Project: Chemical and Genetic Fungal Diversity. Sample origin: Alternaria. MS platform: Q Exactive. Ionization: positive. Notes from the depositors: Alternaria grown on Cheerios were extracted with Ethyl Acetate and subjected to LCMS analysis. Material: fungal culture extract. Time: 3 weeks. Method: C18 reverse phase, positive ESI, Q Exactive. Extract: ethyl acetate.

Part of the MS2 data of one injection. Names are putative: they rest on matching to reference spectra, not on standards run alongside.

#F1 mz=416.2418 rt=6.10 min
102.0547 775 C4H8NO2+
119.0853 896 C9H11+
120.0652 688 C4H10NO3+
170.0444 628 C7H8NO4+
173.1321 542 C13H17+
188.0549 999 C7H10NO5+
200.0912 589 C9H14NO4+
271.2050 945 C19H27O+
398.2285 704
416.2399 564 C24H34NO5+ (precursor)
ID: Composition C24H34NO5+; not identified further. Confidence 0.99.

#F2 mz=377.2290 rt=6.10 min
62.0602 67
81.0698 89 C6H9+
95.0854 76 C7H11+
105.0332 82 C7H5O+
109.1011 52 C8H13+
149.0594 847 C9H9O2+
150.0628 130
317.2077 287 C18H30NaO3+
359.2182 52 C20H32NaO4+
377.2292 999 C20H34NaO5+ (precursor)
ID: Ion C20H34NaO5+, likely [M+Na]+ of C20H34O5; structure open. Confidence 0.93.

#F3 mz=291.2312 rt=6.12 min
81.0697 281 C6H9+
93.0697 340 C7H9+
119.0853 266 C9H11+
121.1009 258
133.1009 334 C10H13+
147.1164 301 C11H15+
217.1945 785 C16H25+
241.1944 267 C18H25+
259.2050 472 C18H27O+
291.2310 999 C19H31O2+ (precursor)
ID: Composition C19H31O2+; not identified further. Confidence 1.00.

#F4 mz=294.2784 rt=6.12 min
67.0542 115 C5H7+
69.0698 190 C5H9+
81.0697 190 C6H9+
83.0853 131 C6H11+
86.0598 830 C4H8NO+
95.0853 247 C7H11+
97.1010 100 C7H13+
109.1009 136 C8H13+
264.2679 105 C18H34N+
294.2783 999 C19H36NO+ (precursor)
ID: Composition C19H36NO+; not identified further. Confidence 0.99.

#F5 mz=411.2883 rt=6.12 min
67.0542 145 C5H7+
85.0646 724 C5H9O+
113.0594 418 C6H9O2+
159.1164 124 C12H15+
251.1788 147 C19H23+
269.1893 999 C19H25O+
270.1928 123
297.2205 132 C21H29O+
393.2776 127 C27H37O2+
411.2878 224 C27H39O3+ (precursor)
ID: Composition C27H39O3+; not identified further. Likely class: Steroids and steroid derivatives. Confidence 1.00.

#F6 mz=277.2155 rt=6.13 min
67.0542 202 C5H7+
81.0697 248 C6H9+
93.0697 255 C7H9+
95.0853 157 C7H11+
107.0853 170 C8H11+
121.1009 224
147.1164 173 C11H15+
207.1374 158 C13H19O2+
217.1945 203 C16H25+
277.2155 999 C18H29O2+ (precursor)
ID: Composition C18H29O2+; not identified further. Likely class: Fatty Acyls. Confidence 1.00.

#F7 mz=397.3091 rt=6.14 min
69.0698 242 C5H9+
147.1165 206 C11H15+
159.1165 172 C12H15+
161.1321 158 C12H17+
173.1321 142 C13H17+
188.0550 198
215.1789 152 C16H23+
229.1946 216 C17H25+
253.1945 999 C19H25+
397.3089 383 C27H41O2+ (precursor)
ID: Composition C27H41O2+; not identified further. Confidence 1.00.

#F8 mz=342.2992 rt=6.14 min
60.0445 999 C2H6NO+
67.0543 81 C5H7+
81.0697 117 C6H9+
88.0755 846 C4H10NO+
95.0853 118 C7H11+
109.1010 106 C8H13+
278.0497 143
280.2629 313 C18H34NO+
298.2731 265 C18H36NO2+
342.2996 461 C20H40NO3+ (precursor)
ID: Ion formula probably C20H40NO3+. Confidence 0.81.

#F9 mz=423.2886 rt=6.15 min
81.0697 188 C6H9+
95.0854 191 C7H11+
107.0854 258 C8H11+
121.1009 217
123.1165 124 C9H15+
137.1322 999 C10H17+
173.0957 352 C12H13O+
181.1582 257 C12H21O+
243.1374 188 C16H19O2+
423.2916 164 C28H39O3+ (precursor)
ID: Ion formula probably C28H39O3+. Confidence 0.81.

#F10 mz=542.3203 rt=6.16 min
67.0542 55 C5H7+
69.0698 59 C5H9+
81.0697 83 C6H9+
86.0962 332 C5H12N+
95.0853 79 C7H11+
146.9814 999 C2H5NaO4P+
337.2728 294 C21H37O3+
483.2470 424 C23H41NaO7P+
484.2501 58
542.3207 262 C26H50NNaO7P+ (precursor)
ID: Ion C26H50NNaO7P+, likely [M+Na]+ of C26H50NO7P; structure open. Likely class: Glycerophospholipids. Confidence 0.96.

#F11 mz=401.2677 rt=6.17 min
81.0697 674 C6H9+
93.0697 684 C7H9+
95.0853 999 C7H11+
107.0853 625 C8H11+
109.1010 692 C8H13+
119.0853 548 C9H11+
121.1009 670
179.0334 583 C9H7O4+
197.0440 971
383.1839 534
ID: Composition C25H37O4+; not identified further. Confidence 0.99.

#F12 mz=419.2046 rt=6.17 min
93.0697 239 C7H9+
121.1009 345
135.0802 426 C9H11O+
179.0335 519 C9H7O4+
181.0489 262 C9H9O4+
197.0441 999 C9H9O5+
247.0961 172 C14H15O4+
355.1888 227 C22H27O4+
383.1838 588 C23H27O5+
401.1949 262 C23H29O6+
ID: Ion C23H31O7+, likely [M+H]+ of C23H30O7; structure open. Confidence 0.80.

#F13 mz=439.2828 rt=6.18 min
59.0493 313 C3H7O+
69.0698 999 C5H9+
107.0489 315 C7H7O+
107.0853 344 C8H11+
121.1009 287
149.1321 703 C11H17+
163.1112 328 C11H15O+
174.0671 254 C11H10O2+•
215.1788 508 C16H23+
219.1010 773 C13H15O3+
ID: Composition C28H39O4+; not identified further. Confidence 0.99.

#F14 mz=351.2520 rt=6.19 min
71.0854 492 C5H11+
81.0697 318 C6H9+
93.0697 363 C7H9+
95.0853 265 C7H11+
99.0802 425 C6H11O+
121.1009 242
135.1165 335 C10H15+
179.1426 999 C12H19O+
277.2154 319 C18H29O2+
351.2519 336 C21H35O4+ (precursor)
ID: Composition C21H35O4+; not identified further. Confidence 1.00.

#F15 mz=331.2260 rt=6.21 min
95.0489 518 C6H7O+
109.1009 999 C8H13+
123.0437 488 C7H7O2+
135.1165 410 C10H15+
141.0543 555 C7H9O3+
189.1633 470 C14H21+
191.1790 508 C14H23+
295.2047 548 C21H27O+
313.2153 759 C21H29O2+
331.2254 674 C21H31O3+ (precursor)
ID: Composition C21H31O3+; not identified further. Likely class: Prenol lipids. Confidence 1.00.

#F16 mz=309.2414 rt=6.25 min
67.0542 684 C5H7+
81.0697 999 C6H9+
93.0697 911 C7H9+
95.0853 722 C7H11+
119.0853 618 C9H11+
121.1009 614
133.1009 716 C10H13+
212.9713 681
217.1945 683 C16H25+
230.9819 797
ID: Composition C19H33O3+; not identified further. Confidence 0.99.

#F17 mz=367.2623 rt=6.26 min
81.0698 69 C6H9+
95.0853 118 C7H11+
107.0853 88 C8H11+
109.1010 73 C8H13+
135.1165 94 C10H15+
185.1321 80 C14H17+
213.1270 221 C15H17O+
231.1375 75 C15H19O2+
349.2517 398 C25H33O+
367.2621 999 C25H35O2+ (precursor)
ID: Composition C25H35O2+; not identified further. Likely class: Prenol lipids. Confidence 1.00.

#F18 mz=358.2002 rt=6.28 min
135.0802 174 C9H11O+
159.1164 105 C12H15+
161.0957 229 C11H13O+
170.1172 101 C9H16NO2+
191.1062 999 C12H15O2+
214.1069 305 C10H16NO4+
272.0800 582
290.0906 159
295.0959 210
340.2259 178
ID: Composition C21H28NO4+; not identified further. Likely class: Benzene and substituted derivatives. Confidence 1.00.

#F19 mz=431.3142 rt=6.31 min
121.1009 91
147.1164 81 C11H15+
157.1008 133 C12H13+
159.1164 76 C12H15+
253.1945 460 C19H25+
271.2050 999 C19H27O+
272.2085 128
355.2619 93
413.3039 368
431.3139 145 C27H43O4+ (precursor)
ID: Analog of diosgenin (CC1CCC2(OC1)OC1CC3C4CC=C5CC(O)CCC5(C)C4CCC3(C)C1C2C); mass difference +15.9949, +O. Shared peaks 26, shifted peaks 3. Likely C27H42O4, observed as [M+H]+. The formula is firmer than the structure.

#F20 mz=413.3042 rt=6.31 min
109.1009 107 C8H13+
121.1009 151
147.1164 147 C11H15+
157.1008 234 C12H13+
159.1164 144 C12H15+
253.1945 813 C19H25+
254.1980 108
271.2050 999 C19H27O+
272.2084 130
413.3044 292 C27H41O3+ (precursor)
ID: Composition C27H41O3+; not identified further. Likely class: Steroids and steroid derivatives. Confidence 0.99.

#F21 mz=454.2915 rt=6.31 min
57.0701 126 C4H9+
71.0854 122 C5H11+
81.0697 54 C6H9+
83.0853 60 C6H11+
85.1010 83 C6H13+
95.0853 100 C7H11+
109.1010 62 C8H13+
313.2728 999 C19H37O3+
314.2762 117
380.1821 53
ID: lysophosphatidylethanolamine; LPE 16:0; C21H44NO7P; [M+H]+.

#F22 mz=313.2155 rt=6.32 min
57.0700 167 C4H9+
71.0854 132 C5H11+
175.1113 845 C12H15O+
185.0956 114 C13H13O+
187.1113 120 C13H15O+
227.1424 999 C16H19O+
228.1458 99
283.2050 410 C20H27O+
295.2039 176
313.2150 160 C21H29O2+ (precursor)
ID: Composition C21H29O2+; not identified further. Confidence 1.00.

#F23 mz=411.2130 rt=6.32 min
83.0101 69 C2H4NaO2+
105.0696 76 C8H9+
147.1164 92 C11H15+
163.0361 195 C7H8NaO3+
214.1068 45
269.1894 43 C19H25O+
271.1661 536 C16H24NaO2+
272.1695 63
351.1919 91 C21H28NaO3+
411.2127 999 C23H32NaO5+ (precursor)
ID: Ion C23H32NaO5+, likely [M+Na]+ of C23H32O5; structure open. Confidence 0.93.
Structure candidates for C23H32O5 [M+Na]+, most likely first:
- Tricycloalternarene b, CC(=O)OCC(C)=CCCC(C)C1=CCC2(C)OC3=C(CC12)C(=O)C(O)CC3 0.11
- something else 0.89

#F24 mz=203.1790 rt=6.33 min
81.0697 147 C6H9+
95.0853 308 C7H11+
105.0696 307 C8H9+
109.1009 268 C8H13+
119.0852 512 C9H11+
121.1009 260
123.1165 279 C9H15+
133.1009 213 C10H13+
147.1164 638 C11H15+
203.1790 999 C15H23+ (precursor)
ID: Composition C15H23+; not identified further. Confidence 1.00.

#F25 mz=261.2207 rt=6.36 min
81.0697 170 C6H9+
93.0697 157 C7H9+
95.0853 163 C7H11+
107.0853 155 C8H11+
121.1009 249
135.1165 223 C10H15+
163.1476 208 C12H19+
173.1321 169 C13H17+
243.2102 721 C18H27+
261.2206 999 C18H29O+ (precursor)
ID: Composition C18H29O+; not identified further. Confidence 1.00.

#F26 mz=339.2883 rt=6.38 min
55.0544 203 C4H7+
67.0542 232 C5H7+
69.0698 449 C5H9+
81.0697 352 C6H9+
83.0853 432 C6H11+
95.0853 382 C7H11+
97.1010 304 C7H13+
109.1010 210 C8H13+
121.1009 222
339.2883 999 C21H39O3+ (precursor)
ID: Composition C21H39O3+; not identified further. Likely class: Glycerolipids. Confidence 1.00.

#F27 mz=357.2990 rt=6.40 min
69.0698 731 C5H9+
81.0697 756 C6H9+
83.0853 722 C6H11+
95.0853 880 C7H11+
97.1010 655 C7H13+
121.1009 999
135.1165 951 C10H15+
247.2415 803 C18H31+
265.2520 961 C18H33O+
339.2883 781 C21H39O3+
ID: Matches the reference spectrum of MG 18:1: C21H40O4, ion [M+H]+. The chain is known only by its carbons and double bonds. Class: monoacylglycerol.

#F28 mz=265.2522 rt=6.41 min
69.0698 384 C5H9+
81.0697 394 C6H9+
83.0853 403 C6H11+
95.0853 462 C7H11+
97.1010 333 C7H13+
109.1010 277 C8H13+
121.1009 488
135.1165 434 C10H15+
247.2415 392 C18H31+
265.2520 999 C18H33O+ (precursor)
ID: Composition C18H33O+; not identified further. Likely class: Fatty Acyls. Confidence 1.00.

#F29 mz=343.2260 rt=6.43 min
67.0542 165 C5H7+
95.0489 198 C6H7O+
107.0853 110 C8H11+
109.1010 999 C8H13+
123.0438 184 C7H7O2+
145.1008 114 C11H13+
147.1165 113 C11H15+
155.0699 125 C8H11O3+
187.1477 117 C14H19+
343.2258 234 C22H31O3+ (precursor)
ID: Composition C22H31O3+; not identified further. Likely class: Prenol lipids. Confidence 1.00.

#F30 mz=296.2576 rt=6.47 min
57.0700 281 C4H9+
62.0601 999 C2H8NO+
67.0542 337 C5H7+
71.0854 276 C5H11+
81.0697 515 C6H9+
95.0853 500 C7H11+
109.1010 303 C8H13+
121.1009 210
279.2309 434 C18H31O2+
296.2578 205 C18H34NO2+ (precursor)
ID: [M+H]+ of NAE 16:2, C18H33NO2 (rule-based lipid annotation).

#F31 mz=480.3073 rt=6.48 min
69.0698 129 C5H9+
81.0697 96 C6H9+
83.0853 127 C6H11+
95.0853 119 C7H11+
97.1010 96 C7H13+
109.1010 68 C8H13+
121.1009 80
135.1165 69 C10H15+
339.2884 999 C21H39O3+
340.2918 114
ID: [M+H]+ of LPE 18:1, C23H46NO7P (rule-based lipid annotation). Double-bond position and branching are not determined.

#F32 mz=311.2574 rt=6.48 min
67.0542 691 C5H7+
81.0697 999 C6H9+
93.0697 532 C7H9+
95.0853 902 C7H11+
107.0853 543 C8H11+
109.1010 470 C8H13+
121.1009 658
149.0958 555 C10H13O+
243.2103 436 C18H27+
261.2208 533 C18H29O+
ID: Composition C19H35O3+; not identified further. Likely class: Fatty Acyls. Confidence 1.00.

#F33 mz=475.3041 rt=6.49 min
69.0698 773 C5H9+
95.0853 447 C7H11+
107.0853 845 C8H11+
109.1009 368 C8H13+
121.1009 382
123.1166 383 C9H15+
147.1164 528 C11H15+
229.1945 386 C17H25+
457.2936 448 C28H41O5+
475.3047 999 C28H43O6+ (precursor)
ID: Composition C28H43O6+; not identified further. Confidence 0.99.

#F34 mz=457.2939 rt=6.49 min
69.0698 429 C5H9+
81.0697 230 C6H9+
95.0853 358 C7H11+
107.0853 318 C8H11+
119.0852 349 C9H11+
133.1009 404 C10H13+
147.1164 414 C11H15+
161.1321 337 C12H17+
203.1790 999 C15H23+
457.2926 520 C28H41O5+ (precursor)
ID: Composition C28H41O5+; not identified further. Confidence 0.99.

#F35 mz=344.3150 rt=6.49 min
56.0497 42 C3H6N+
60.0445 999 C2H6NO+
88.0755 696 C4H10NO+
95.0853 52 C7H11+
264.2681 45 C18H34N+
270.2784 75 C17H36NO+
282.2784 369 C18H36NO+
300.2888 346 C18H38NO2+
301.2925 42
344.3150 295 C20H42NO3+ (precursor)
ID: Ion C20H42NO3+, likely [M+H]+ of C20H41NO3; structure open. Confidence 0.70.
Structure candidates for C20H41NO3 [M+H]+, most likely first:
- 4-(hydroxymethyl)-2-methyl-6-tetradecyl-1,3-oxazinan-5-ol, CCCCCCCCCCCCCCC1OC(C)NC(CO)C1O 0.39
- something else 0.61

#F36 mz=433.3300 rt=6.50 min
85.0646 57 C5H9O+
113.0594 57 C6H9O2+
147.1164 54 C11H15+
161.1320 260 C12H17+
255.2101 260 C19H27+
273.2206 999 C19H29O+
274.2240 128
357.2776 64 C24H37O2+
415.3194 265 C27H43O3+
433.3329 89 C27H45O4+ (precursor)
ID: Ion C27H45O4+, likely [M+H]+ of C27H44O4; structure open. Confidence 0.96.

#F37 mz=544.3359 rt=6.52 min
69.0698 63 C5H9+
81.0697 52 C6H9+
83.0854 63 C6H11+
86.0962 341 C5H12N+
95.0854 60 C7H11+
146.9814 999 C2H5NaO4P+
339.2885 338 C21H39O3+
485.2627 543 C23H43NaO7P+
486.2660 71
544.3362 356 C26H52NNaO7P+ (precursor)
ID: Lipid LPC 18:1 (C26H52NO7P, [M+Na]+); chains and positions are not fixed. Confidence 0.90.

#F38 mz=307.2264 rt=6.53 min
81.0333 274 C5H5O+
81.0697 355 C6H9+
83.0854 425 C6H11+
95.0489 231 C6H7O+
95.0854 180 C7H11+
109.0646 651 C7H9O+
137.0595 916 C8H9O2+
165.1271 509 C11H17O+
275.1999 172 C18H27O2+
307.2264 999 C19H31O3+ (precursor)
ID: Composition C19H31O3+; not identified further. Confidence 1.00.
